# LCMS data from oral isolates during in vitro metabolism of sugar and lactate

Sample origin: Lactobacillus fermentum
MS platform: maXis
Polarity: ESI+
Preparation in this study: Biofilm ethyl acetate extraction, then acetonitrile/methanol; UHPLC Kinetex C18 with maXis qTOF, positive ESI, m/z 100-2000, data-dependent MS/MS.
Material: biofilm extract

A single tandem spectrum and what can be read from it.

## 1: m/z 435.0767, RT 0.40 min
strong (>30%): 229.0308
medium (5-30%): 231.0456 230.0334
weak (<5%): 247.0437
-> Composition C14H20NaO14+; not identified further.
Peak formulas, by exact mass: 229.0308: C7H10NaO7+ | 231.0456: C7H12NaO7+
